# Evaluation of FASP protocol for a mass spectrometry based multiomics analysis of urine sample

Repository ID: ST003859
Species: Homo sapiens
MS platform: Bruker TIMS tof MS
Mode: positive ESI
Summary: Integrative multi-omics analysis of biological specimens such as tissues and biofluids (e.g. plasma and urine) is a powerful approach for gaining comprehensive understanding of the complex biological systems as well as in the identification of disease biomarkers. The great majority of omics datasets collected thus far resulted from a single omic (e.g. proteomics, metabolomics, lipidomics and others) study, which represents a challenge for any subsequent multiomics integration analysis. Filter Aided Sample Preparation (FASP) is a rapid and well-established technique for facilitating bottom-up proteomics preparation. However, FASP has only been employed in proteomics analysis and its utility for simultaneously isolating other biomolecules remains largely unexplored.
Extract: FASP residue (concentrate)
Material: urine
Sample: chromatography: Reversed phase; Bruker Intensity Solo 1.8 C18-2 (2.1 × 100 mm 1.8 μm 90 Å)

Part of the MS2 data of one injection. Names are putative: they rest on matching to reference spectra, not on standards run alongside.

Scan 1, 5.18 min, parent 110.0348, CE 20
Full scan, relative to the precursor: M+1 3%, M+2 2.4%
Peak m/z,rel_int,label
55.0290,100,C2H3N2+ (C2HNO lost)
The ion is C4H4N3O+. May be an in-source fragment.

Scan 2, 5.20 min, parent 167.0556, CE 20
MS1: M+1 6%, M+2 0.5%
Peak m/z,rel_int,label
110.0338,100,C4H4N3O+ (C2H3NO lost)
167.0560,95,precursor
55.0288,72,C2H3N2+ (C4H4N2O2 lost)
111.0380,6,
82.0391,5,C3H4N3+ (C3H3NO2 lost)
136.0144,4,
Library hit: 1-Methylxanthine; C6H6N4O2; [M+H]+; [nH]1cnc2[nH]c(=O)n(C)c(=O)c12.

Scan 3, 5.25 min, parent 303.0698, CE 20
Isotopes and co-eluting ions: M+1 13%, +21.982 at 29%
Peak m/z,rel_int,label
127.0386,100,C6H7O3+ (C6H8O6 lost)
85.0284,16,C4H5O2+
57.0336,11,C3H5O+
60.0806,10,
128.0417,9,
43.0178,9,C2H3O+
53.0382,8,C4H5+
225.1103,6,
45.0331,6,C2H5O+
44.0489,6,
C12H15O9+; most likely C12H14O9 as [M+H]+. No structure assigned.

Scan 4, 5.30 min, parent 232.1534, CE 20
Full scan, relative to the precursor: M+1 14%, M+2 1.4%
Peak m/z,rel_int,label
85.0283,100,C4H5O2+ (C7H17NO2 lost)
60.0806,50,C3H10N+ (C8H12O4 lost)
232.1536,9,precursor
43.0543,6,C3H7+ (C8H15NO4 lost)
86.0316,6,
173.0805,6,C8H13O4+ (C3H9N lost)
71.0490,6,C4H7O+ (C7H15NO3 lost)
Lipid CAR 4:0 (C11H22NO4, [M]+), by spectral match. Branching and the place of the chain on the backbone are not determined.

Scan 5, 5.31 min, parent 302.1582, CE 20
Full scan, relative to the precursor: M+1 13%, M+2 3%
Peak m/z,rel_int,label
127.0387,100,C6H7O3+ (C8H17NO3 lost)
302.1592,51,precursor
60.0807,42,C3H10N+
85.0281,31,C4H5O2+
197.0811,23,
225.0755,13,C11H13O5+ (C3H11NO lost)
113.0589,12,C6H9O2+ (C8H15NO4 lost)
71.0487,11,C4H7O+
243.0862,10,C11H15O6+ (C3H9N lost)
141.0551,6,C7H9O3+ (C7H15NO3 lost)
C14H24NO6+; most likely C14H23NO6 as [M+H]+. No structure assigned.

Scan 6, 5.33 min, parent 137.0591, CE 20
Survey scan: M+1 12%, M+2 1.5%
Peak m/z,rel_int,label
51.0224,100,C4H3+ (C4H6O2 lost)
66.0461,97,
53.0015,87,C3HO+ (C5H8O lost)
52.0187,58,
99.0403,15,
The ion is C8H9O2+.

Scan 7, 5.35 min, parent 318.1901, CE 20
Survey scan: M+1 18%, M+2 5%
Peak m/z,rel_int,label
143.0332,100,C6H7O4+ (C9H21NO2 lost)
43.0179,34,C2H3O+
318.1906,20,precursor
60.0805,17,C3H10N+
69.0694,16,C5H9+
41.0383,14,C3H5+
85.0282,12,C4H5O2+
45.0343,12,C2H5O+
57.0329,12,C3H5O+
43.0543,12,C3H7+
The ion is C15H28NO6+.

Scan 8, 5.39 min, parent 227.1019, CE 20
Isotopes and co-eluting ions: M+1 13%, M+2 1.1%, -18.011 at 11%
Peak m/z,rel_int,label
70.0647,100,C4H8N+ (C6H7NO4 lost)
84.0442,31,C4H6NO+ (C6H9NO3 lost)
56.0494,27,C3H6N+ (C7H9NO4 lost)
41.0382,23,C3H5+ (C7H10N2O4 lost)
116.0695,21,C5H10NO2+ (C5H5NO2 lost)
55.0535,15,C4H7+ (C6H8N2O4 lost)
123.0540,7,C6H7N2O+ (C4H8O3 lost)
181.0956,7,C9H13N2O2+ (CH2O2 lost)
53.0393,6,C4H5+ (C6H10N2O4 lost)
121.0748,6,C7H9N2+ (C3H6O4 lost)
C10H15N2O4+; most likely C10H14N2O4 as [M+H]+. No structure assigned. Class: Carboxylic acids and derivatives.
